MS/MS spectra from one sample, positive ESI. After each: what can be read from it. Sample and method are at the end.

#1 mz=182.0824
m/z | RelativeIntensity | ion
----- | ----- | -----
182.0811 | 100 | C9H12NO3+ precursor
136.0757 | 96 | C8H10NO+ (loss of CH2O2)
165.0570 | 82 | 
123.0455 | 36 | C7H7O2+ (loss of C2H5NO)
119.0508 | 25 | C8H7O+ (loss of CH5NO2)
147.0451 | 15 | C9H7O2+ (loss of H2O + NH3)
137.0780 | 12 | 
141.9594 | 9 | 
91.0409 | 8 | 
166.0526 | 6 | 
118.0663 | 5 | 
136.0485 | 5 | 
Annotation?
[M+H]+, C9H11NO3, NC(Cc1ccc(O)cc1)C(=O)O, Tyrosine [level 2]. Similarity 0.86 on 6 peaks. Retention 0.4 min.

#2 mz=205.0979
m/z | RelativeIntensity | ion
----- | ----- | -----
188.0716 | 100 | C11H10NO2+ (loss of NH3)
205.0985 | 33 | C11H13N2O2+ precursor
146.0606 | 23 | C9H8NO+ (loss of C2H5NO)
144.0816 | 11 | C10H10N+ (loss of CH3NO2)
189.0737 | 9 | 
118.0646 | 5 | 
Annotation?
[M+H]+, C11H12N2O2, NC(Cc1c[nH]c2ccccc12)C(=O)O, Tryptophan [level 2] The isomer O=C(O)CNCc1c[nH]c2ccccc12 fits about as well. Retention 1.4 min.

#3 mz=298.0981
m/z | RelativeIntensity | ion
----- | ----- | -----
136.0630 | 100 | C5H6N5+ (loss of C6H10O3S)
298.0981 | 31 | C11H16N5O3S+ precursor
221.2330 | 7 | 
145.0331 | 5 | C6H9O2S+ (loss of C5H7N5O)
210.9040 | 5 | 
Identity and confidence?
5'-methylthioadenosine, CSCC1OC(n2cnc3c(N)ncnc32)C(O)C1O or a close isomer (C11H15N5O3S, [M+H]+). Retention 2.5 min.
Chance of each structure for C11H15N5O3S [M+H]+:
5'-methylthioadenosine, CSCC1OC(n2cnc3c(N)ncnc32)C(O)C1O 0.46
none of these 0.54

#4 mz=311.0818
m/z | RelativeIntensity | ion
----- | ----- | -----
311.0812 | 100 | C12H15N4O4S+ precursor
156.0778 | 24 | C6H10N3O2+ (loss of C6H5NO2S)
156.0123 | 15 | C6H6NO2S+ (loss of C6H9N3O2)
245.1048 | 5 | C12H13N4O2+ (loss of H2O2S)
92.0502 | 3 | C6H6N+
108.0450 | 3 | C6H6NO+
155.0701 | 3 | C6H9N3O2+•
218.0244 | 3 | C6H8N3O4S+ (loss of C6H7N)
173.0589 | 2 | 
154.0622 | 2 | C6H8N3O2+ (loss of C6H7NO2S)
157.0809 | 1 | 
236.0317 | 1 | 
230.0782 | 1 | 
141.0535 | 1 | 
Annotation?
[M+H]+ of Sulfadimethoxine (C12H14N4O4S); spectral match. COc1cc(NS(=O)(=O)c2ccc(N)cc2)nc(OC)n1 The spectrum does not separate it from Sulfadoxine (COc1ncnc(NS(=O)(=O)c2ccc(N)cc2)c1OC). (Benzenoids > Benzene and substituted derivatives). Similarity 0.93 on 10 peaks. Retention 4.8 min.

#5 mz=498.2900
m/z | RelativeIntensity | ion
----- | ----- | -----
462.2686 | 100 | C26H40NO4S+ (loss of 2 H2O)
480.2808 | 51 | C26H42NO5S+ (loss of H2O)
498.2844 | 35 | 
227.1474 | 33 | C13H23OS+
126.0218 | 31 | C2H8NO3S+
463.2659 | 25 | 
464.2817 | 25 | 
337.2574 | 23 | C21H37OS+ (loss of C5H7NO5)
478.2591 | 20 | 
496.2842 | 19 | 
319.2510 | 17 | C17H35O5+ (loss of C9H9NOS)
338.2479 | 17 | 
465.2748 | 17 | 
171.1206 | 14 | C10H19S+
227.1795 | 14 | C17H23+
185.1330 | 13 | C14H17+
145.1038 | 11 | 
436.0800 | 10 | 
175.1455 | 10 | 
157.1057 | 10 | C9H17S+
213.1693 | 10 | C13H25S+
129.0693 | 9 | 
241.1557 | 9 | 
481.2769 | 9 | 
216.1939 | 9 | 
228.1476 | 9 | 
255.1716 | 9 | 
135.1221 | 9 | 
94.0708 | 8 | 
147.1173 | 8 | C11H15+
165.1260 | 8 | 
176.1069 | 8 | C11H14NO+
352.1681 | 8 | 
117.0778 | 8 | 
267.1632 | 8 | C12H27O4S+
293.2227 | 8 | 
Identity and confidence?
Taurocholic acid, CC(CCC(=O)NCCS(=O)(=O)O)C1CCC2C3C(O)CC4CC(O)CCC4(C)C3CC(O)C12C or a close isomer (C26H45NO7S, [M+H-H2O]+). Retention 5.6 min.
Chance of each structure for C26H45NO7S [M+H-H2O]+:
Taurocholic acid, CC(CCC(=O)NCCS(=O)(=O)O)C1CCC2C3C(O)CC4CC(O)CCC4(C)C3CC(O)C12C 0.48
CC(CCC(=O)NCCS(=O)(=O)O)C1CCC2C3(O)CCC4CC(O)CCC4(C)C3CC(O)C12C 0.06
none of these 0.46

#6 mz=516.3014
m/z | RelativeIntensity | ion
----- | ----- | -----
462.2685 | 100 | C26H40NO4S+ (loss of 3 H2O)
337.2548 | 30 | C24H33O+ (loss of C2H13NO6S)
126.0241 | 27 | 
498.2820 | 25 | 
319.2470 | 23 | C21H35S+ (loss of C5H11NO7)
482.2821 | 18 | 
199.1451 | 18 | 
227.1423 | 15 | 
480.2716 | 13 | 
209.1338 | 13 | C16H17+
464.2654 | 12 | 
454.9601 | 11 | 
481.2744 | 11 | 
483.1298 | 11 | 
159.1109 | 10 | 
208.0506 | 10 | 
293.2314 | 10 | C19H33S+
485.1017 | 9 | 
370.0067 | 9 | 
369.2083 | 9 | C23H29O4+ (loss of C3H17NO3S)
196.0557 | 9 | 
391.1130 | 9 | 
118.9714 | 8 | 
239.1825 | 8 | 
249.9609 | 8 | 
325.9930 | 8 | 
438.2815 | 8 | 
499.2804 | 8 | 
255.1718 | 8 | 
278.1795 | 8 | C13H28NO3S+
463.2649 | 8 | 
173.1376 | 7 | C10H21S+
329.0230 | 7 | 
462.1906 | 7 | 
463.6909 | 7 | 
473.0166 | 7 | 
Best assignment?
Composition C26H46NO7S+; not identified further. Likely class: Steroids and steroid derivatives. Retention 5.7 min.

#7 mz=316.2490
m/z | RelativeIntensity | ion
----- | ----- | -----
316.2482 | 100 | C17H34NO4+ precursor
85.0296 | 22 | C4H5O2+
257.1771 | 6 | C14H25O4+ (loss of C3H9N)
155.1459 | 2 | 
144.1028 | 2 | C7H14NO2+ (loss of C10H20O2)
298.3170 | 1 | 
What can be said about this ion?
CAR 10:0, C17H33NO4, [M+H]+; acylcarnitine by its class-specific fragments. Retention 6.1 min.

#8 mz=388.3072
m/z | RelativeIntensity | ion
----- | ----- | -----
388.3062 | 100 | C21H42NO5+ precursor
85.0290 | 22 | C4H5O2+
144.1015 | 5 | 
145.0444 | 3 | 
296.0964 | 3 | 
311.2187 | 2 | 
386.3394 | 2 | 
339.9451 | 2 | 
343.9933 | 2 | 
353.0836 | 2 | 
239.0594 | 2 | 
135.1163 | 2 | 
206.9781 | 2 | 
350.1218 | 2 | 
364.9153 | 2 | 
309.0170 | 2 | 
373.0681 | 2 | 
86.0326 | 2 | 
341.1982 | 2 | 
82.0719 | 1 | 
83.0830 | 1 | 
245.0463 | 1 | 
208.9607 | 1 | 
209.1837 | 1 | 
299.1559 | 1 | 
329.1663 | 1 | 
184.0751 | 1 | 
281.1076 | 1 | 
299.9173 | 1 | 
193.1612 | 1 | 
271.0023 | 1 | 
168.1802 | 1 | 
329.2399 | 1 | 
What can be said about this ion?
[M+H]+ of CAR 14:0;O, C21H41NO5 (rule-based lipid annotation). Retention 6.9 min.

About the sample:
Species: Mus musculus
MS platform: maXis
Treatment: saline control
Material: placenta
Dataset: CalTech murine model autism study
